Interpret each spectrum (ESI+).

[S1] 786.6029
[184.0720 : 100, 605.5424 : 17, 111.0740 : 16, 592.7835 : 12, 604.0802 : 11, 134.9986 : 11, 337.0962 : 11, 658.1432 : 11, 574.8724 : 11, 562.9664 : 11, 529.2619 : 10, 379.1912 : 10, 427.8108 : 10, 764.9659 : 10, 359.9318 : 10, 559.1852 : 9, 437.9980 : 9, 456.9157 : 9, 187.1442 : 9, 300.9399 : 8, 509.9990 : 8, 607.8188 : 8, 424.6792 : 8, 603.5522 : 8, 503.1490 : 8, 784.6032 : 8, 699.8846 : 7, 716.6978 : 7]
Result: [M+H]+ of PC 36:2, C44H84NO8P (rule-based lipid annotation). Elutes at 5.5 min.

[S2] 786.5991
[184.0741 : 100, 124.9958 : 26, 185.0777 : 23, 63.0243 : 16, 426.9059 : 15, 80.9779 : 13, 605.5597 : 13 "C36H78O4P+", 509.0468 : 13, 291.0791 : 13, 727.0259 : 13, 101.0693 : 12, 162.0485 : 12, 302.9740 : 12, 673.0147 : 12, 129.0983 : 12, 135.0030 : 11, 353.0064 : 11, 209.0577 : 11 "C7H14O5P+", 179.1515 : 11, 211.0428 : 11, 524.8295 : 11, 312.1463 : 11, 339.2964 : 11, 600.6248 : 11, 601.8776 : 11, 418.8079 : 10, 520.8885 : 10, 274.1408 : 10 "C9H25NO6P+"]
Result: phosphatidylcholine; PC 36:2; C44H84NO8P; [M+H]+. Only the total of carbons and double bonds is known. Elutes at 5.6 min.

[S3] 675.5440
[184.0721 : 100, 185.0739 : 14, 449.9863 : 13, 606.1442 : 12, 673.0988 : 11, 396.8707 : 11, 86.0974 : 11 "C5H12N+", 663.0435 : 11, 199.1976 : 10, 332.9338 : 10, 243.2305 : 10 "C15H31O2+", 650.5870 : 10, 495.9912 : 9, 177.1328 : 9, 143.1182 : 8 "C7H15N2O+", 359.9207 : 8, 409.0295 : 8, 284.2087 : 8, 316.9951 : 8, 431.1975 : 8, 253.9334 : 8, 651.8857 : 8, 628.7173 : 8, 308.8752 : 8, 317.1791 : 7, 492.7955 : 7, 219.1163 : 7 "C17H15+", 304.9156 : 7]
Result: sphingomyelin; SM 32:1;O2; C37H75N2O6P; [M+H]+. Elutes at 6.4 min.

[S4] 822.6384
[184.0716 : 100, 822.6416 : 14 "precursor", 818.5964 : 12, 126.0049 : 12, 184.2377 : 10, 566.2591 : 10, 126.0585 : 9, 167.0391 : 8, 168.0400 : 8, 556.5280 : 8 "C34H70NO4+", 407.1541 : 8, 582.3323 : 8, 73.0725 : 8, 365.2353 : 8, 204.0811 : 8 "C15H10N+", 264.2719 : 8, 88.0599 : 8, 444.7724 : 8, 538.0472 : 8, 253.1769 : 7, 760.5248 : 7, 409.8380 : 7, 529.3171 : 7, 185.0784 : 7, 569.2574 : 7, 276.1331 : 7, 148.9773 : 7, 263.0614 : 7]
Result: ether phosphatidylcholine; PC O-40:5; C48H88NO7P; [M+H]+. Sum composition; the individual chains are not resolved. Elutes at 6.6 min.

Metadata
MS platform: maXis
Method: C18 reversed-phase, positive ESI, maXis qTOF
Run type: blank
Project: Cross Sectional CF Sputum Samples
Repository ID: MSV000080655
